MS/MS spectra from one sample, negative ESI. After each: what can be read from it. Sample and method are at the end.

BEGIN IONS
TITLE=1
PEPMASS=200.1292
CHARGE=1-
116.072 63 C5H10NO2- (loss of C5H8O)
130.087 50 C6H12NO2- (loss of C4H6O)
156.103 100 C8H14NO2- (loss of C2H4O)
200.129 80 C10H18NO3- (precursor)
END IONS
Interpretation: C10H18NO3-; most likely C10H19NO3 as [M-H]-. No structure assigned. (p = 0.98).

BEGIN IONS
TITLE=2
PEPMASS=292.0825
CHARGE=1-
189.043 41 C10H7NO3-•
204.067 100 C11H10NO3- (loss of C3H4O3)
220.098 12 C12H14NO3- (loss of C2O3)
230.082 7 C13H12NO3- (loss of CH2O3)
248.093 4
292.083 9 C14H14NO6- (precursor)
END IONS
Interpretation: C14H14NO6-; most likely C14H15NO6 as [M-H]-. No structure assigned. (p = 0.75).

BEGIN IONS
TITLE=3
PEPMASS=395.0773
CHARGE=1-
257.046 60 C14H9O5-
323.093 48 C19H15O5- (loss of C2O3)
351.088 88 C20H15O6- (loss of CO2)
395.078 100 C21H15O8- (precursor)
END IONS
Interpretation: C21H15O8-; most likely C21H16O8 as [M-H]-. No structure assigned. (p = 0.98).
Candidates for C21H16O8 [M-H]-, with the chance of each: CC1=CC(=O)C2(O)C(=O)C3=C(O)C(=O)C4=C(Oc5c(O)cc(C)cc5O4)C3(C)C12, p=10% | CC1=CC(=O)C2(O)C(=O)C3=C(O)C(=O)C4=C(Oc5cc(C)cc(O)c5O4)C3(C)C12, p=7% | none of these, p=83%

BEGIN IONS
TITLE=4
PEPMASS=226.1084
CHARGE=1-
85.066 24 C5H9O-
154.124 100 C9H16NO- (loss of C2O3)
226.109 45 C11H16NO4- (precursor)
END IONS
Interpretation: C11H16NO4-; most likely C11H17NO4 as [M-H]-. No structure assigned. (p = 0.97).

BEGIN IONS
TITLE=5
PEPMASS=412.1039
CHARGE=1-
123.045 2 C7H7O2-
246.042 3 C12H8NO5-
260.057 6 C13H10NO5-
274.072 3 C14H12NO5-
288.052 7 C14H10NO6-
289.060 12 C14H11NO6-•
412.104 100 C21H18NO8- (precursor)
END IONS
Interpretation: C21H18NO8-; most likely C21H19NO8 as [M-H]-. No structure assigned. (p = 0.75).

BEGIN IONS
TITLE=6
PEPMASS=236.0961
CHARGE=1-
79.957 32
136.040 8 C7H6NO2-
172.134 15 C9H18NO2- (loss of O2S)
192.067 10
236.096 100 C9H18NO4S- (precursor)
END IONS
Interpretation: C9H18NO4S-; most likely C9H19NO4S as [M-H]-. No structure assigned. (p = 0.95).
Candidates for C9H19NO4S [M-H]-, with the chance of each: (dibutylamino)-oxomethanesulfonic acid, CCCCN(CCCC)C(=O)S(=O)(=O)O, p=11% | none of these, p=89%

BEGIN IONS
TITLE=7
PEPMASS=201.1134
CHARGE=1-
131.091 6
139.113 59 C9H15O- (loss of CH2O3)
183.103 35 C10H15O3- (loss of H2O)
201.114 100 C10H17O4- (precursor)
END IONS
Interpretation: C10H17O4-; most likely C10H18O4 as [M-H]-. No structure assigned. (p = 0.93).
Candidates for C10H18O4 [M-H]-, with the chance of each: Sebacic acid, O=C(O)CCCCCCCCC(=O)O, p=22% | 9-hydroxy-10-oxodecanoic acid, O=CC(O)CCCCCCCC(=O)O, p=3% | none of these, p=75%

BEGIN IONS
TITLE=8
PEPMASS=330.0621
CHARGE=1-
136.041 3 C7H6NO2-
244.062 32 C13H10NO4- (loss of C3H2O3)
288.052 33 C14H10NO6- (loss of C2H2O)
330.062 100 C16H12NO7- (precursor)
END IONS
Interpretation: C16H12NO7-; most likely C16H13NO7 as [M-H]-. No structure assigned. (p = 0.99).
